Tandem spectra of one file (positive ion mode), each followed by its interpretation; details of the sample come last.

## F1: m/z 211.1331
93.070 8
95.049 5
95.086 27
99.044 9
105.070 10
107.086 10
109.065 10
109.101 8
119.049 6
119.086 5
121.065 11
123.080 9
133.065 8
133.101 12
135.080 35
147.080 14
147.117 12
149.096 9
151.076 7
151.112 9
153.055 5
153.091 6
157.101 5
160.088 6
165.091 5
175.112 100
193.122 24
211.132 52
The ion is C12H19O3+. Observed at 164 s.
Peaks:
  93.070 C7H9+
  95.049 C6H7O+
  95.086 C7H11+
  99.044 C5H7O2+
  105.070 C8H9+
  107.086 C8H11+
  109.065 C7H9O+
  109.101 C8H13+
  119.086 C9H11+ (loss of C3H8O3)
  121.065 C8H9O+ (loss of C4H10O2)
  133.065 C9H9O+ (loss of C3H10O2)
  147.080 C10H11O+ (loss of C2H8O2)
  147.117 C11H15+ (loss of CH2O2 + H2O)
  151.076 C9H11O2+ (loss of C3H8O)
  151.112 C10H15O+ (loss of C2H4O2)
  153.055 C8H9O3+ (loss of C4H10)
  153.091 C9H13O2+ (loss of C3H6O)
  157.101 C12H13+ (loss of 3 H2O)
  165.091 C10H13O2+ (loss of C2H6O)
  175.112 C12H15O+ (loss of 2 H2O)
  193.122 C12H17O2+ (loss of H2O)
  211.132 C12H19O3+ (precursor)

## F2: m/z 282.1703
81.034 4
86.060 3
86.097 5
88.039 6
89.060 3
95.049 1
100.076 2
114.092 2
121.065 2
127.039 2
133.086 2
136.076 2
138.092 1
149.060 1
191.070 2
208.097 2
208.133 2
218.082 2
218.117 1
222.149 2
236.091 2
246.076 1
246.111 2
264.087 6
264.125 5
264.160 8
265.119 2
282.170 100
The ion is C15H24NO4+. Observed at 164 s.
Peaks:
  81.034 C5H5O+
  86.060 C4H8NO+
  86.097 C5H12N+
  88.039 C3H6NO2+
  95.049 C6H7O+
  100.076 C5H10NO+
  114.092 C6H12NO+
  121.065 C8H9O+
  127.039 C6H7O3+
  136.076 C8H10NO+
  138.092 C8H12NO+
  149.060 C9H9O2+
  208.097 C11H14NO3+ (loss of C4H10O)
  208.133 C12H18NO2+ (loss of C3H6O2)
  218.117 C13H16NO2+ (loss of C2H8O2)
  222.149 C13H20NO2+ (loss of C2H4O2)
  264.160 C15H22NO3+ (loss of H2O)
  282.170 C15H24NO4+ (precursor)

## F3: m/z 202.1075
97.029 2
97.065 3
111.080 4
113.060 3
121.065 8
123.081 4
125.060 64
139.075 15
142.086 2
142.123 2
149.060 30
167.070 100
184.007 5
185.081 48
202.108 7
Level 3: related to the [M+CH3CN+H]+ ion of methyl 3,4,5-trihydroxycyclohexene-1-carboxylate, COC(=O)C1=CC(O)C(O)C(O)C1, with -CO (-27.9949 Da). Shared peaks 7, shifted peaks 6. Formula C7H12O4, [M+CH3CN+H]+. The formula is firmer than the structure. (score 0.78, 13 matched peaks). Observed at 164 s.
Peaks:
  97.029 C5H5O2+
  97.065 C6H9O+
  111.080 C7H11O+ (loss of C2H5NO3)
  121.065 C8H9O+ (loss of CH7NO3)
  125.060 C7H9O2+ (loss of C2H7NO2)
  139.075 C8H11O2+ (loss of CH5NO2)
  149.060 C9H9O2+ (loss of 2 H2O + NH3)
  167.070 C9H11O3+ (loss of H2O + NH3)
  185.081 C9H13O4+ (loss of NH3)
  202.108 C9H16NO4+ (precursor)

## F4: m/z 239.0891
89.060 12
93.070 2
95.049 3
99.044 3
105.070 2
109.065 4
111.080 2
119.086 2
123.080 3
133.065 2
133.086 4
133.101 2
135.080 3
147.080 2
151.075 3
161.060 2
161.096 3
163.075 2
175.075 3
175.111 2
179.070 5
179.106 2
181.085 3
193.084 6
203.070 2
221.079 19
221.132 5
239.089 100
Likely formula C10H16O5 ([M+Na]+, ion C10H16NaO5+). Observed at 167 s.
Peaks:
  89.060 C4H9O2+
  93.070 C7H9+
  95.049 C6H7O+
  99.044 C5H7O2+
  105.070 C8H9+
  109.065 C7H9O+
  111.080 C7H11O+
  119.086 C9H11+
  133.065 C9H9O+
  147.080 C10H11O+ (loss of H5NaO4)
  151.075 C9H11O2+ (loss of CH5NaO3)
  161.060 C10H9O2+ (loss of H7NaO3)
  163.075 C10H11O2+ (loss of H5NaO3)
  179.070 C10H11O3+ (loss of H5NaO2)
  181.085 C10H13O3+ (loss of H3NaO2)
  193.084 C9H14NaO3+ (loss of CH2O2)
  221.079 C10H14NaO4+ (loss of H2O)
  239.089 C10H16NaO5+ (precursor)

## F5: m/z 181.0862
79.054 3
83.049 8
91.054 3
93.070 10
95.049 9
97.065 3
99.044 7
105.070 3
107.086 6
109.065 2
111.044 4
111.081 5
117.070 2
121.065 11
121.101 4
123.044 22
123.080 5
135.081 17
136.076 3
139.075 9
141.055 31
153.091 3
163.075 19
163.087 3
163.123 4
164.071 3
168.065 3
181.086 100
The ion is C10H13O3+. Observed at 165 s.
Peaks:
  79.054 C6H7+
  83.049 C5H7O+ (loss of C5H6O2)
  91.054 C7H7+ (loss of C3H6O3)
  93.070 C7H9+ (loss of C3H4O3)
  95.049 C6H7O+ (loss of C4H6O2)
  97.065 C6H9O+ (loss of C4H4O2)
  99.044 C5H7O2+ (loss of C5H6O)
  105.070 C8H9+ (loss of C2H4O3)
  107.086 C8H11+ (loss of C2H2O3)
  109.065 C7H9O+ (loss of C3H4O2)
  111.044 C6H7O2+ (loss of C4H6O)
  111.081 C7H11O+ (loss of C3H2O2)
  117.070 C9H9+ (loss of CH2O2 + H2O)
  121.065 C8H9O+ (loss of C2H4O2)
  123.044 C7H7O2+ (loss of C3H6O)
  139.075 C8H11O2+ (loss of C2H2O)
  141.055 C7H9O3+ (loss of C3H4)
  153.091 C9H13O2+ (loss of CO)
  163.075 C10H11O2+ (loss of H2O)
  181.086 C10H13O3+ (precursor)

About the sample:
Source given for the study: environmental samples
Acquired on: Q Exactive
Preparation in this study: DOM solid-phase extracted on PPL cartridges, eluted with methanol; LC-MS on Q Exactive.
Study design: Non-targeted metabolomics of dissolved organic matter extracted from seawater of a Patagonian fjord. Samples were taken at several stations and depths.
This injection: extract: PPL solid-phase extraction, methanol; setting: water depth 12 m; material: seawater dissolved organic matter (PPL extract)
Dataset: DOM - Patagonia Fjord
Accession: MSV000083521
